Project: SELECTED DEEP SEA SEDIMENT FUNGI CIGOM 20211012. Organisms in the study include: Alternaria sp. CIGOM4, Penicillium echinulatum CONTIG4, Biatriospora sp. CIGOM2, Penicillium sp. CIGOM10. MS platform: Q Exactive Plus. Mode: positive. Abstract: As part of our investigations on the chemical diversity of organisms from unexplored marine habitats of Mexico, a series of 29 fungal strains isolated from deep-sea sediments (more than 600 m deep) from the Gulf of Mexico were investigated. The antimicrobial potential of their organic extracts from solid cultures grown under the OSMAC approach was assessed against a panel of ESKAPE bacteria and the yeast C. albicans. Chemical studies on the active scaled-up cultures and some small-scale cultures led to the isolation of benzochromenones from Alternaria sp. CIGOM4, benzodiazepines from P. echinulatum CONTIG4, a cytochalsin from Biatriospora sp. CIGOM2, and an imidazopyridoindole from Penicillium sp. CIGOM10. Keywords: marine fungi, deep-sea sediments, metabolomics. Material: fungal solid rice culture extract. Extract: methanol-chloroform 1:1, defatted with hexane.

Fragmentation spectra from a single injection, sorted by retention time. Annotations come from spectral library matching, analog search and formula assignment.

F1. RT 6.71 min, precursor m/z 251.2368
57.0339	24	C3H5O+
57.0703	21	C4H9+
67.0544	20	C5H7+
69.0701	14	C5H9+
71.0856	25	C5H11+
81.0700	39	C6H9+
83.0856	13	C6H11+
95.0856	73	C7H11+
109.1013	32	C8H13+
121.1012	16	C9H13+
141.1274	17	C9H17O+
169.1587	100	C11H21O+ (loss of C6H10)
186.1090	13
251.2369	52	precursor
What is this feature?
Ion formula C17H31O+; adduct and structure open. Class: Organooxygen compounds.

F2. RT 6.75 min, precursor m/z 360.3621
58.0655	8	C3H8N+
89.0599	1
91.0543	22	C7H7+
92.0576	1
268.2998	20	C18H38N+ (loss of C7H8)
269.3030	4
302.0534	1
319.2245	11
320.2280	2
360.3624	100	precursor
Annotation?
[M]+ of C25H46N: Cetalkonium, CCCCCCCCCCCCCCCC[N+](C)(C)Cc1ccccc1, or an isomer much like it. Class: Benzene and substituted derivatives.
Ranked candidates for C25H46N [M]+: Cetalkonium, CCCCCCCCCCCCCCCC[N+](C)(C)Cc1ccccc1: 0.93; not listed: 0.07

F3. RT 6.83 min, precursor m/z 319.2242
57.0703	14	C4H9+
60.0447	14
69.0701	11	C5H9+
71.0856	9	C5H11+
81.0698	14	C6H9+
83.0856	8	C6H11+
89.0598	8
95.0856	15	C7H11+
109.1011	12	C8H13+
121.1011	14	C9H13+
135.1169	10	C10H15+
149.1326	8	C11H17+
233.2266	10	C17H29+ (loss of CH3NaO3)
319.2243	100	precursor
What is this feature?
Ion formula C18H32NaO3+; adduct and structure open. This ion alone may not settle the call.

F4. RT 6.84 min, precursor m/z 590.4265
57.0703	13	C4H9+
71.0857	35	C5H11+
85.1013	22	C6H13+
87.0442	13	C4H7O2+
89.0598	100
121.0649	17	C8H9O+
133.0860	61
147.0806	7	C10H11O+
165.0912	17	C10H13O2+
177.1125	11
209.1175	6	C12H17O3+
247.2057	21	C17H27O+
291.2317	28	C19H31O2+
292.2355	5
Identity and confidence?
Ion C31H60NO9+, likely [M+NH4]+ of C31H56O9; structure open. Class: Phenol ethers.
Ranked candidates for C31H56O9 [M+NH4]+: CCCCCCCCCc1ccc(OCCOCCOCCOCCOCCOCCOCCOCCO)cc1: 0.42; CCCCCCC(C)(C)c1ccc(OCCOCCOCCOCCOCCOCCOCCOCCO)cc1: 0.07; CCC(C)CCC(CC)c1ccc(OCCOCCOCCOCCOCCOCCOCCOCCO)cc1: 0.03; not listed: 0.48

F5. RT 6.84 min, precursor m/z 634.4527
57.0703	13	C4H9+ (*CCCC)
71.0857	35	C5H11+ (*CCCCC)
85.1013	21	C6H13+ (*CCCCCC)
87.0442	16	C4H7O2+
89.0598	100	C4H9O2+ (*CCOCCO)
121.0649	14	C8H9O+
131.0707	5	C6H11O3+
133.0860	56	C6H13O3+ (*CCOCCOCCO)
147.0806	7	C10H11O+
165.0911	12	C10H13O2+
177.1124	10	C8H17O4+ (*CCOCCOCCOCCO)
247.2057	22	C17H27O+ (*CCOc1ccc(CCCCCCCCC)cc1)
291.2316	26	C19H31O2+ (*CCOCCOc1ccc(CCCCCCCCC)cc1)
292.2346	5
What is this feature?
Level 2: Nonoxynol-9 | C33H60O10 | [M+NH4]+ | CCCCCCCCCc1ccc(OCCOCCOCCOCCOCCOCCOCCOCCOCCO)cc1

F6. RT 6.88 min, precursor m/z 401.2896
57.0703	88	C4H9+
69.0701	30	C5H9+
71.0857	100	C5H11+
81.0336	23	C5H5O+
81.0699	54	C6H9+
83.0856	46	C6H11+
85.0285	31	C4H5O2+
85.1012	65	C6H13+
95.0856	88	C7H11+
97.1013	25	C7H13+
109.1013	52	C8H13+
127.0390	23	C6H7O3+
201.1638	38
311.2943	58
Annotation?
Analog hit: Ascorbyl palmitate | CCCCCCCCCCCCCCCC(=O)OCC(O)C1OC(=O)C(O)=C1O | [M+H]+ | delta -13.9793 | +H2 -O. 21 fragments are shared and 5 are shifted. That gives C22H40O6 ([M+H]+). The scaffold is a hypothesis.

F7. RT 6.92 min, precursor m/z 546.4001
57.0703	14	C4H9+
71.0857	36	C5H11+
85.1012	23	C6H13+
87.0442	11	C4H7O2+
89.0598	100
121.0650	26	C8H9O+
133.0860	62
147.0800	7	C10H11O+
149.0968	6	C10H13O+
165.0912	25	C10H13O2+
177.1128	11
209.1174	9	C12H17O3+
247.2057	21	C17H27O+
291.2319	30	C19H31O2+
What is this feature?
Ion C29H56NO8+, likely [M+NH4]+ of C29H52O8; structure open. Class: Phenol ethers.
Ranked candidates for C29H52O8 [M+NH4]+: CCCCCCCCCc1ccc(OCCOCCOCCOCCOCCOCCOCCO)cc1: 0.49; CCCCCCC(C)(C)c1ccc(OCCOCCOCCOCCOCCOCCOCCO)cc1: 0.06; CCC(C)CCC(CC)c1ccc(OCCOCCOCCOCCOCCOCCOCCO)cc1: 0.05; CC(C)CCCCCCc1ccc(OCCOCCOCCOCCOCCOCCOCCO)cc1: 0.03; not listed: 0.37

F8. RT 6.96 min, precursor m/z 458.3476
57.0702	25	C4H9+
69.0701	29	C5H9+
71.0857	48	C5H11+
81.0701	17	C6H9+
85.1013	28	C6H13+
89.0598	100
95.0857	17	C7H11+
120.0810	17
121.0650	63	C8H9O+
133.0861	62
165.0912	56	C10H13O2+
209.1170	16	C12H17O3+
291.2316	23
315.1812	17	C16H27O6+
Which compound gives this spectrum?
Ion C25H48NO6+, likely [M+NH4]+ of C25H44O6; structure open.
Ranked candidates for C25H44O6 [M+NH4]+: CCCCCCC(C)(C)c1ccc(OCCOCCOCCOCCOCCO)cc1: 0.15; CCCCCCCCCc1ccc(OCCOCCOCCOCCOCCO)cc1: 0.12; not listed: 0.73

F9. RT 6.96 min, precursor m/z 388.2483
133.1012	28	C10H13+
144.0656	19	C6H10NO3+
145.1014	13	C11H13+
147.1168	18	C11H15+
152.0343	37	C7H6NO3+
173.1327	15	C13H17+
182.0815	13	C9H12NO3+
188.0555	42
189.1639	100	C14H21+
190.1671	14
199.1483	14	C15H19+
201.1639	28	C15H21+
203.1801	17	C15H23+
342.2064	15	C21H28NO3+ (loss of C2H6O)
What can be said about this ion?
Ion C23H34NO4+, likely [M+H]+ of C23H33NO4; structure open.
Ranked candidates for C23H33NO4 [M+H]+: CC=CC1C(C)=CC2CCC(C)CC2C1(C)C(O)=C1C(=O)C(CO)N(C)C1=O: 0.30; CJ-21, CC=CC1C(C)=CC2CC(C)CCC2C1(C)C(O)=C1C(=O)C(CO)N(C)C1=O: 0.20; Hymenosetin, CC=CC1C(C)=CC2CC(C)CCC2C1(C)C(O)=C1C(=O)NC(C(C)O)C1=O: 0.18; not listed: 0.32

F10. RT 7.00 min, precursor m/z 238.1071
58.0655	31	C3H8N+
84.0445	37	C4H6NO+
95.0492	32	C6H7O+
102.0550	8	C4H8NO2+
126.0551	18	C6H8NO2+
137.0599	7	C8H9O2+
152.0343	54	C7H6NO3+ (loss of C5H10O)
170.0448	100	C7H8NO4+ (loss of C5H8)
171.0481	6
181.0495	7	C9H9O4+ (loss of C3H7N)
188.0554	71
194.0810	15	C10H12NO3+ (loss of C2H4O)
220.0968	24	C12H14NO3+ (loss of H2O)
238.1076	10	precursor
Best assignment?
Ion C12H16NO4+, likely [M+H]+ of C12H15NO4; structure open.

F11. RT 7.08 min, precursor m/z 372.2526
84.0445	16	C4H6NO+
144.0656	11	C6H10NO3+
149.1326	12	C11H17+
152.0706	18	C8H10NO2+
156.0656	18	C7H10NO3+
161.1326	15
178.0863	45	C10H12NO2+
196.0969	100	C10H14NO3+
197.1004	11
210.1125	15	C11H16NO3+
217.1952	19	C16H25+
229.1951	33	C17H25+
354.2428	10	C23H32NO2+ (loss of H2O)
372.2533	55	precursor
Annotation?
Ion C23H34NO3+, likely [M+H]+ of C23H33NO3; structure open.

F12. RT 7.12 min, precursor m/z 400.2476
84.0445	17	C4H6NO+
105.0701	24	C8H9+
107.0856	21	C8H11+
145.1012	29	C11H13+
152.0345	12	C7H6NO3+
159.1170	11
163.1482	10	C12H19+
178.0866	19	C10H12NO2+
182.0811	11	C9H12NO3+
188.0558	17
196.0970	53	C10H14NO3+
201.1638	100	C15H21+
202.1676	14
400.2477	11	precursor
Best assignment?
[M+H]+ of C24H33NO4. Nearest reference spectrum Altersetin, CC=CC=CC1C=CC2CC(C)CCC2C1(C)C(O)=C1C(=O)C(C(C)O)N=C1O; the fit is partial, so an isomer is as likely. The spectrum does not separate it from CC=CC=CC1C=CC2CC(C)CCC2C1(C)C(=O)c1c(O)[nH]c(C(C)O)c1O.
